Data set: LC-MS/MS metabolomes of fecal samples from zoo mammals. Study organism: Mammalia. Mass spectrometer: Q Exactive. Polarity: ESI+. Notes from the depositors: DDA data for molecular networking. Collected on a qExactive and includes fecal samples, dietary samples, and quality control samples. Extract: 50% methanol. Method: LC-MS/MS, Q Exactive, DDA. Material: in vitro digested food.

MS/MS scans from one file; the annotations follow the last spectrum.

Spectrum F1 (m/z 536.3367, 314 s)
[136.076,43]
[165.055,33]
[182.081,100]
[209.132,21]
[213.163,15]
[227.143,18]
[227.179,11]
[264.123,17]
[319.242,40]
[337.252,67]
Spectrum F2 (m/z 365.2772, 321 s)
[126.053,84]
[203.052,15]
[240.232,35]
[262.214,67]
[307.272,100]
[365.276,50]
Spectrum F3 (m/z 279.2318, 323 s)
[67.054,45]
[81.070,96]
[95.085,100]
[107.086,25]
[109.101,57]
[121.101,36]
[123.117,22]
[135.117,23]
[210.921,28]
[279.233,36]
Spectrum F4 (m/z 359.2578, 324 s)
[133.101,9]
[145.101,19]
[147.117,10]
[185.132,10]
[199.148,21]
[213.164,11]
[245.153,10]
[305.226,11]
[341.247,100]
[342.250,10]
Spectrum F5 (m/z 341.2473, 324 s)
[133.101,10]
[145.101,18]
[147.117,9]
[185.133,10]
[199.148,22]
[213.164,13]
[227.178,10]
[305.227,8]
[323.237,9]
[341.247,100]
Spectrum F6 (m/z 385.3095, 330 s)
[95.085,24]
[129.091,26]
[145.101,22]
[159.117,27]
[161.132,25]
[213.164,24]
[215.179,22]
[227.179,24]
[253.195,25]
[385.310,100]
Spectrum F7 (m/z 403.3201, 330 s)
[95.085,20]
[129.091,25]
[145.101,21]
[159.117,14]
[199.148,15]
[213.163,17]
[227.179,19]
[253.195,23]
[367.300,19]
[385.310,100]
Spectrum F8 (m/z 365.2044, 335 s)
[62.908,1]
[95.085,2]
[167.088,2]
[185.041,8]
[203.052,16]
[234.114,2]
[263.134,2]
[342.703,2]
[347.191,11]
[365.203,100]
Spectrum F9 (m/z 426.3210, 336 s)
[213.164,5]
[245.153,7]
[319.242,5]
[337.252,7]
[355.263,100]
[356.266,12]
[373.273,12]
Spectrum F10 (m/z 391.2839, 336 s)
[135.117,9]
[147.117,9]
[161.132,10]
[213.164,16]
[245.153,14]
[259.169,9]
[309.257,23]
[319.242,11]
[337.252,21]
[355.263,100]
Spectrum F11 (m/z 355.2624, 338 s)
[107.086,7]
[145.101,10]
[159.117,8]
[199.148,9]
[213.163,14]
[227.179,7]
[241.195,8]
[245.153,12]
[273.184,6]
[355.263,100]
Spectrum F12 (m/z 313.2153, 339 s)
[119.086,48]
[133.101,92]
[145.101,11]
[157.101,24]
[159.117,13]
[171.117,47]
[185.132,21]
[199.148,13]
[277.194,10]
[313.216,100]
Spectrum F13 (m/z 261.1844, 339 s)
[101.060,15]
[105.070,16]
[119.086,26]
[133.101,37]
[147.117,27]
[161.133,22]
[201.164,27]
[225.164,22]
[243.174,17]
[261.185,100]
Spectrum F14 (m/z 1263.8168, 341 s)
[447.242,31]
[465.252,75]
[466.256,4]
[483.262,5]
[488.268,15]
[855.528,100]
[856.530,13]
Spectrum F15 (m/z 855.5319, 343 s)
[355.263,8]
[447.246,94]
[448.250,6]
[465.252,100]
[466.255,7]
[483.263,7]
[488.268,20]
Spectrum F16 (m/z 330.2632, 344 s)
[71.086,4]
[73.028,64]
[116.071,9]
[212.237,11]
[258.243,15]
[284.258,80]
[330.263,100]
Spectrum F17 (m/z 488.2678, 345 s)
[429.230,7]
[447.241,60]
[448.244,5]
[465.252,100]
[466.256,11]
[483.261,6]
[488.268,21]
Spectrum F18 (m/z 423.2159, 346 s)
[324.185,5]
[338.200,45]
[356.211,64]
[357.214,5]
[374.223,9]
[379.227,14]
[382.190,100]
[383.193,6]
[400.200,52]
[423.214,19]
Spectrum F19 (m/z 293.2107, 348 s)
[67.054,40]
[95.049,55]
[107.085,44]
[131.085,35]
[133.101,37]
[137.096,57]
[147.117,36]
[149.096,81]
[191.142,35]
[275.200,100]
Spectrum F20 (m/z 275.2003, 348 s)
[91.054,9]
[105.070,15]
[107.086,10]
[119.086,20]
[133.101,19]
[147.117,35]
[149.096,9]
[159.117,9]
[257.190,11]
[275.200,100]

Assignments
F1 (536.3367): C33H49NO7, seen as [M+H-2H2O]+. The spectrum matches Tyr-CA, CC(CCC(=O)NC(Cc1ccc(O)cc1)C(=O)O)C1CCC2C3C(O)CC4CC(O)CCC4(C)C3CC(O)C12C (MSI level 2).
Peak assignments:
m/z 136.076 C8H10NO+ tyrosine immonium
m/z 165.055 C9H9O3+ (piece *C(Cc1ccc(O)cc1)C(=O)O)
m/z 182.081 C9H12NO3+ (piece *NC(Cc1ccc(O)cc1)C(=O)O)
m/z 209.132 C16H17+
m/z 213.163 C16H21+
m/z 227.143 C16H19O+
m/z 227.179 C17H23+
m/z 264.123 C14H18NO4+ (piece *C(C)CCC(=O)NC(Cc1ccc(O)cc1)C(=O)O)
m/z 319.242 C24H31+
m/z 337.252 C24H33O+ loss of C9H13NO4
F2 (365.2772): [M+Na]+ of C19H38N2O3: Lauramidopropyl betaine, CCCCCCCCCCCC(=O)NCCC[N+](C)(C)CC(=O)[O-], or an isomer much like it. Class: Carboxylic acids and derivatives.
Peak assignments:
m/z 126.053 C4H9NNaO2+
m/z 240.232 C15H30NO+ loss of C4H8NNaO2
m/z 262.214 C15H29NNaO+ loss of C4H9NO2
m/z 307.272 C17H36N2NaO+ loss of C2H2O2
m/z 365.276 precursor
Ranked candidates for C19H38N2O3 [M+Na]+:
Lauramidopropyl betaine, CCCCCCCCCCCC(=O)NCCC[N+](C)(C)CC(=O)[O-] (0.94)
not listed (0.06)
F3 (279.2318): Ion formula C18H31O2+; adduct and structure open. Class: Fatty Acyls.
Peak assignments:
m/z 67.054 C5H7+
m/z 81.070 C6H9+ loss of C12H22O2
m/z 95.085 C7H11+ loss of C11H20O2
m/z 107.086 C8H11+ loss of C10H20O2
m/z 109.101 C8H13+ loss of C10H18O2
m/z 121.101 C9H13+ loss of C9H18O2
m/z 123.117 C9H15+ loss of C9H16O2
m/z 135.117 C10H15+ loss of C8H16O2
m/z 279.233 precursor
F4 (359.2578): Ion formula C23H35O3+; adduct and structure open. Class: Steroids and steroid derivatives.
Peak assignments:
m/z 133.101 C10H13+
m/z 145.101 C11H13+
m/z 147.117 C11H15+
m/z 185.132 C14H17+ loss of C9H18O3
m/z 199.148 C15H19+ loss of C8H16O3
m/z 213.164 C16H21+ loss of C7H14O3
m/z 245.153 C16H21O2+ loss of C7H14O
m/z 305.226 C23H29+ loss of 3 H2O
m/z 341.247 C23H33O2+ loss of H2O
F5 (341.2473): Ion formula C23H33O2+; adduct and structure open.
Peak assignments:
m/z 133.101 C10H13+
m/z 145.101 C11H13+ loss of C12H20O2
m/z 147.117 C11H15+ loss of C12H18O2
m/z 185.133 C14H17+ loss of C9H16O2
m/z 199.148 C15H19+ loss of C8H14O2
m/z 213.164 C16H21+ loss of C7H12O2
m/z 227.178 C17H23+ loss of C6H10O2
m/z 305.227 C23H29+ loss of 2 H2O
m/z 323.237 C23H31O+ loss of H2O
m/z 341.247 precursor
F6 (385.3095): Ion formula C26H41O2+; adduct and structure open. Class: Steroids and steroid derivatives.
Peak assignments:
m/z 95.085 C7H11+
m/z 129.091 C7H13O2+
m/z 145.101 C11H13+
m/z 159.117 C12H15+
m/z 161.132 C12H17+
m/z 213.164 C16H21+ loss of C10H20O2
m/z 215.179 C16H23+ loss of C10H18O2
m/z 227.179 C17H23+ loss of C9H18O2
m/z 253.195 C19H25+ loss of C7H16O2
m/z 385.310 precursor
F7 (403.3201): Ion formula C26H43O3+; adduct and structure open. Class: Steroids and steroid derivatives.
Peak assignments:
m/z 95.085 C7H11+
m/z 129.091 C7H13O2+
m/z 145.101 C11H13+
m/z 159.117 C12H15+
m/z 199.148 C15H19+
m/z 213.163 C16H21+ loss of C10H22O3
m/z 227.179 C17H23+ loss of C9H20O3
m/z 367.300 C26H39O+ loss of 2 H2O
m/z 385.310 C26H41O2+ loss of H2O
F8 (365.2044): Unassigned.
F9 (426.3210): Neutral formula C24H40O5 ([M+NH4]+); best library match cholic acid, SMILES CC(CCC(=O)O)C1CCC2C3C(O)CC4CC(O)CCC4(C)C3CC(O)C12C. Belongs to Lipids and lipid-like molecules > Steroids and steroid derivatives.
Peak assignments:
m/z 337.252 C24H33O+ loss of H11NO4
m/z 355.263 C24H35O2+ loss of H9NO3
m/z 373.273 C24H37O3+ loss of 2 H2O + NH3
F10 (391.2839): Putatively cholic acid (C24H40O5, [M+H-H2O]+): OC1CCC2(C)C(C1)CC(O)C1C2CC(O)C2(C)C(C(C)CCC(=O)O)CCC12 The spectrum does not separate it from 6a,12a-Dihydroxylithocholic acid (CC(CCC(=O)O)C1CCC2C3CC(O)C4CC(O)CCC4(C)C3CC(O)C12C). (Lipids and lipid-like molecules / Steroids and steroid derivatives).
Peak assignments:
m/z 135.117 C10H15+
m/z 147.117 C11H15+
m/z 161.132 C12H17+
m/z 213.164 C16H21+ loss of C8H18O4
m/z 245.153 C16H21O2+ loss of C8H18O2
m/z 259.169 C17H23O2+ loss of C7H16O2
m/z 309.257 C23H33+ loss of CH6O4
m/z 319.242 C24H31+ loss of H8O4
m/z 337.252 C24H33O+ loss of 3 H2O
m/z 355.263 C24H35O2+ loss of 2 H2O
F11 (355.2624): Ion formula C24H35O2+; adduct and structure open. Class: Steroids and steroid derivatives.
Peak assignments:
m/z 107.086 C8H11+
m/z 145.101 C11H13+
m/z 159.117 C12H15+ loss of C12H20O2
m/z 199.148 C15H19+ loss of C9H16O2
m/z 213.163 C16H21+ loss of C8H14O2
m/z 227.179 C17H23+ loss of C7H12O2
m/z 241.195 C18H25+ loss of C6H10O2
m/z 245.153 C16H21O2+ loss of C8H14
m/z 273.184 C18H25O2+ loss of C6H10
m/z 355.263 precursor
F12 (313.2153): Ion formula probably C21H29O2+.
Peak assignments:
m/z 119.086 C9H11+ loss of C12H18O2
m/z 133.101 C10H13+ loss of C11H16O2
m/z 145.101 C11H13+ loss of C10H16O2
m/z 157.101 C12H13+ loss of C9H16O2
m/z 159.117 C12H15+ loss of C9H14O2
m/z 171.117 C13H15+ loss of C8H14O2
m/z 185.132 C14H17+ loss of C7H12O2
m/z 199.148 C15H19+ loss of C6H10O2
m/z 277.194 C21H25+ loss of 2 H2O
m/z 313.216 precursor
F13 (261.1844): Ion formula C17H25O2+; adduct and structure open.
Peak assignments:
m/z 101.060 C5H9O2+ loss of C12H16
m/z 105.070 C8H9+ loss of C9H16O2
m/z 119.086 C9H11+ loss of C8H14O2
m/z 133.101 C10H13+ loss of C7H12O2
m/z 147.117 C11H15+ loss of C6H10O2
m/z 161.133 C12H17+ loss of C5H8O2
m/z 201.164 C15H21+ loss of C2H4O2
m/z 225.164 C17H21+ loss of 2 H2O
m/z 243.174 C17H23O+ loss of H2O
m/z 261.185 precursor
F14 (1263.8168): No annotation.
F15 (855.5319): No confident match or formula.
F16 (330.2632): Ion formula C18H36NO4+; adduct and structure open. Class: Carboxylic acids and derivatives.
Peak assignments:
m/z 71.086 C5H11+
m/z 73.028 C3H5O2+
m/z 116.071 C5H10NO2+
m/z 212.237 C14H30N+ loss of C4H6O4
m/z 258.243 C15H32NO2+ loss of C3H4O2
m/z 284.258 C17H34NO2+ loss of CH2O2
m/z 330.263 precursor
F17 (488.2678): Not annotated.
F18 (423.2159): Unknown.
F19 (293.2107): Ion formula C18H29O3+; adduct and structure open.
Peak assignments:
m/z 67.054 C5H7+
m/z 95.049 C6H7O+ loss of C12H22O2
m/z 107.085 C8H11+ loss of C10H18O3
m/z 131.085 C10H11+ loss of C8H18O3
m/z 133.101 C10H13+ loss of C8H16O3
m/z 137.096 C9H13O+ loss of C9H16O2
m/z 147.117 C11H15+ loss of C7H14O3
m/z 149.096 C10H13O+ loss of C8H16O2
m/z 191.142 C13H19O+ loss of C5H10O2
m/z 275.200 C18H27O2+ loss of H2O
F20 (275.2003): Ion formula C18H27O2+; adduct and structure open. Class: Fatty Acyls. Co-elutes with F19, which gives this ion as a fragment: possibly formed in the source.
Peak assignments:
m/z 91.054 C7H7+ loss of C11H20O2
m/z 105.070 C8H9+ loss of C10H18O2
m/z 107.086 C8H11+ loss of C10H16O2
m/z 119.086 C9H11+ loss of C9H16O2
m/z 133.101 C10H13+ loss of C8H14O2
m/z 147.117 C11H15+ loss of C7H12O2
m/z 149.096 C10H13O+ loss of C8H14O
m/z 159.117 C12H15+ loss of C6H12O2
m/z 257.190 C18H25O+ loss of H2O
m/z 275.200 precursor
